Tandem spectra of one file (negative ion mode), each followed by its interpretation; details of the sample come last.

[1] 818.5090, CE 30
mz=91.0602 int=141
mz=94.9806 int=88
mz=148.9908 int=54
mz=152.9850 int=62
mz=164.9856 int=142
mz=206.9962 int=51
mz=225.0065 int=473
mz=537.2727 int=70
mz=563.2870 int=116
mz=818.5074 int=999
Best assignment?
No confident match or formula. tR 5.6 min.

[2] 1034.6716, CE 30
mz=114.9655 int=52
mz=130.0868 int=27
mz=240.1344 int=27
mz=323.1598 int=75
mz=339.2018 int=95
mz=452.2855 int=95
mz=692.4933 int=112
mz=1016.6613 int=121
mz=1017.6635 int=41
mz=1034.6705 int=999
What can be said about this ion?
[M-H]- of C53H93N7O13: Surfactin C, CC(C)CCCCCCCCCC1CC(O)=NC(CCC(=O)O)C(O)=NC(CC(C)C)C(O)=NC(CC(C)C)C(O)=NC(C(C)C)C(O)=NC(CC(=O)O)C(O)=NC(CC(C)C)C(O)=NC(CC(C)C)C(=O)O1, or an isomer much like it. Estimated probability 0.92. tR 5.6 min.
Chance of each structure for C53H93N7O13 [M-H]-: Surfactin C, CC(C)CCCCCCCCCC1CC(O)=NC(CCC(=O)O)C(O)=NC(CC(C)C)C(O)=NC(CC(C)C)C(O)=NC(C(C)C)C(O)=NC(CC(=O)O)C(O)=NC(CC(C)C)C(O)=NC(CC(C)C)C(=O)O1 (44%); CC(C)CCCCCCCCCCC1OC(=O)C(CC(C)C)NC(=O)C(CC(C)C)NC(=O)C(CC(=O)O)NC(=O)C(C(C)C)NC(=O)C(CC(C)C)NC(=O)C(CC(C)C)NC(=O)C(CCC(=O)O)NC1=O (14%); CCC(C)CCCCCCCCC1CC(O)=NC(CCC(=O)O)C(O)=NC(CC(C)C)C(O)=NC(CC(C)C)C(O)=NC(C(C)C)C(O)=NC(CC(=O)O)C(O)=NC(CC(C)C)C(O)=NC(CC(C)C)C(=O)O1 (7%); CCCCCCCCCCCCC1CC(=O)NC(CCC(=O)O)C(=O)NC(CC(C)C)C(=O)NC(CC(C)C)C(=O)NC(C(C)C)C(=O)NC(CC(=O)O)C(=O)NC(CC(C)C)C(=O)NC(CC(C)C)C(=O)O1 (5%); Esperin, CCCCCCCCCCCCC1CC(=O)NC(CCC(=O)O)C(=O)NC(CC(C)C)C(=O)NC(CC(C)C)C(=O)NC(C(C)C)C(=O)NC(C(=O)NC(CC(C)C)C(=O)NC(CC(C)C)C(=O)O)CC(=O)O1 (4%); none of these (26%)
Peak assignments: 1034.6705: precursor; 1016.6613: C53H90N7O12- (loss of H2O); 323.1598: C16H23N2O5-; 240.1344: C11H18N3O3-; 130.0868: C6H12NO2-

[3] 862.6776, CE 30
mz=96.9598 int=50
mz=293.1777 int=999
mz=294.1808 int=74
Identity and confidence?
No confident match or formula. tR 5.6 min.

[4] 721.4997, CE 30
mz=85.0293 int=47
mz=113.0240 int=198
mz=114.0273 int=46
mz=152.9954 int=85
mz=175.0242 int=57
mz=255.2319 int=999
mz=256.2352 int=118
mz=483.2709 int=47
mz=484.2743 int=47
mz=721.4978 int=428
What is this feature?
Level 3: PG 16:0_16:0 | C38H75O10P | [M-H]-. Branching and the place of the chain on the backbone are not determined. tR 5.6 min.
Peak assignments: 721.4978: precursor; 483.2709: C22H44O9P-; 255.2319: C16H31O2-; 175.0242: C6H7O6-; 152.9954: C3H6O5P-; 113.0240: C5H5O3-; 85.0293: C4H5O2-

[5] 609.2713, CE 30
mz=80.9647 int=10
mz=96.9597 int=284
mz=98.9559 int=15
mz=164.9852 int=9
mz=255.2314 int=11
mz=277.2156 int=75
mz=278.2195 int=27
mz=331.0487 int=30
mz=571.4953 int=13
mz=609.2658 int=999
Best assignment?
No confident match or formula. tR 5.6 min.

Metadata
Species: Medicago sativa (alfalfa silage)
Mass spectrometer: Thermo Orbitrap Exploris 120
Preparation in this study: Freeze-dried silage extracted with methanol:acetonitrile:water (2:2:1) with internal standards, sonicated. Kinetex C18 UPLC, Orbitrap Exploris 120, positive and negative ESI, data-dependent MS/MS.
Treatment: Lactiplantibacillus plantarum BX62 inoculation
Material: alfalfa silage
Method: negative mode
Sample metadata: chromatography: Reversed phase; Phenomenex Kinetex HILIC (50 x 2.1 mm, 2.6 μm); factor: BX62 inoculation
Title: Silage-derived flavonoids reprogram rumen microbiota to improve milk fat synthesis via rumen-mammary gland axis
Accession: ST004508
